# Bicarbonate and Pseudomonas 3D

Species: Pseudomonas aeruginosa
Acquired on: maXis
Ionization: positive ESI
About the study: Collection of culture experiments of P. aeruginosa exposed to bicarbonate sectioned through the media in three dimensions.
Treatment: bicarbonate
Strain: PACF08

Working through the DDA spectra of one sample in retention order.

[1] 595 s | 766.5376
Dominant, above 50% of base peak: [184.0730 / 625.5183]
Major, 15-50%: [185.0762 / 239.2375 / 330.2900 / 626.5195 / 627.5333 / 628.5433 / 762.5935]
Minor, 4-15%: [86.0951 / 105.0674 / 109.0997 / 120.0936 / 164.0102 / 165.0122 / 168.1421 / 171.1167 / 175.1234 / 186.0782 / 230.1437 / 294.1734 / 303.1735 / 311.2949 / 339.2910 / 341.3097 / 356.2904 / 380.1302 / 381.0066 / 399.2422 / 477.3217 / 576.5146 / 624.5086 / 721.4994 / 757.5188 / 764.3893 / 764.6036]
Composition C43H77NO8P+; not identified further. Class: Glycerophospholipids. Estimated probability 0.97.
Peaks: 721.4994 C41H72NO7P+•; 627.5333 C41H71O4+ loss of C2H6NO4P; 625.5183 C41H69O4+ loss of C2H8NO4P; 624.5086 C37H71NO4P+ loss of C6H6O4; 341.3097 C24H39N+•; 311.2949 C20H39O2+; 239.2375 C16H31O+; 184.0730 C5H15NO4P+; 171.1167 C13H15+; 164.0102 C4H7NO4P+; 86.0951 C5H12N+

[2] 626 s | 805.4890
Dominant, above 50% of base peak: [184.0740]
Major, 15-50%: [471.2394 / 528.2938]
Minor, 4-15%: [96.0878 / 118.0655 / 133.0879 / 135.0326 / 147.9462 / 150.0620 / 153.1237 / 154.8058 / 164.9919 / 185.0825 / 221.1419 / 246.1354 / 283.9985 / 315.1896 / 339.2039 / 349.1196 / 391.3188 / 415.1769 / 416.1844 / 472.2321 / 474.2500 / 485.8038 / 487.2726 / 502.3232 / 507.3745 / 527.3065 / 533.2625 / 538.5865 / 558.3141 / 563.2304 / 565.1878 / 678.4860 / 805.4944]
Unassigned.

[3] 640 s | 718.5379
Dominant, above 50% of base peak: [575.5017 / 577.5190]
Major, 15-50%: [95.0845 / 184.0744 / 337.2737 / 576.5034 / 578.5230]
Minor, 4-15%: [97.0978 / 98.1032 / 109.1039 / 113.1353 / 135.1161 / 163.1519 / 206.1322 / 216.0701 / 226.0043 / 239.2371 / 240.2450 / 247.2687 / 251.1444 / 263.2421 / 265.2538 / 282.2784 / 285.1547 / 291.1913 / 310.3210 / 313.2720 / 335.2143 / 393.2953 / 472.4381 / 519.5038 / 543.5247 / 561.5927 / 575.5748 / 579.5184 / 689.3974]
Composition C39H77NO8P+; not identified further. Class: Glycerophospholipids. Estimated probability 0.99.
Peaks: 577.5190 C37H69O4+ loss of C2H8NO4P; 575.5017 C37H67O4+ loss of C2H10NO4P; 472.4381 C28H58NO4+; 337.2737 C21H37O3+; 313.2720 C19H37O3+; 282.2784 C18H36NO+; 265.2538 C18H33O+; 251.1444 C18H19O+; 239.2371 C16H31O+; 135.1161 C10H15+; 95.0845 C7H11+

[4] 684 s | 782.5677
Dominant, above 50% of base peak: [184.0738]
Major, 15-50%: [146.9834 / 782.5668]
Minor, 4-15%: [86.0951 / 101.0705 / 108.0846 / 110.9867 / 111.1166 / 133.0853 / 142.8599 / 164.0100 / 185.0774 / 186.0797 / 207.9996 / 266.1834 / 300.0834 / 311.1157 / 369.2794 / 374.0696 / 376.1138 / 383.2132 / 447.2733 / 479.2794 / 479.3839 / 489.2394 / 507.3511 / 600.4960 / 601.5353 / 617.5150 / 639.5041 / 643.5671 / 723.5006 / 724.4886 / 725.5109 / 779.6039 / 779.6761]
Composition C42H82NNaO8P+; not identified further. Class: Glycerophospholipids. This ion alone may not settle the call. Estimated probability 0.98.
Peaks: 782.5668 C42H82NNaO8P+ (precursor); 725.5109 C39H75NaO8P+ loss of C3H7N; 724.4886 C38H72NNaO8P+ loss of C4H10; 600.4960 C36H67NNaO4+ loss of C6H15O4P; 479.3839 C26H56O5P+; 479.2794 C23H44O8P+; 369.2794 C25H37O2+; 146.9834 C4H4O4P+; 111.1166 C8H15+; 86.0951 C5H12N+

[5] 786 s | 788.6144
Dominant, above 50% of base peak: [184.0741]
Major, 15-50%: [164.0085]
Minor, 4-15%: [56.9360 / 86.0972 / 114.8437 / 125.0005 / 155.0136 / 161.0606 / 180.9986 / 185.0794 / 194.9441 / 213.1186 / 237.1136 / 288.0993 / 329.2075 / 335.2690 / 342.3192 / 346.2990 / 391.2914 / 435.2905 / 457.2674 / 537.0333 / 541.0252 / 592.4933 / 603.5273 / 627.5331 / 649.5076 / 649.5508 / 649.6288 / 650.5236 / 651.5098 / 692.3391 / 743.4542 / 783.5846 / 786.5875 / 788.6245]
Fragments are those of a phosphatidylcholine. Mass fits PC 36:1, C44H86NO8P, as [M+H]+.
Peaks: 788.6245 C44H87NO8P+ (precursor); 649.5508 C37H78O6P+ loss of C7H9NO2; 627.5331 C41H71O4+ loss of C3H16NO4P; 592.4933 C36H66NO5+ loss of C8H21O3P; 335.2690 C18H40O3P+; 329.2075 C14H34O6P+; 161.0606 C10H9O2+; 125.0005 C2H6O4P+; 86.0972 C5H12N+
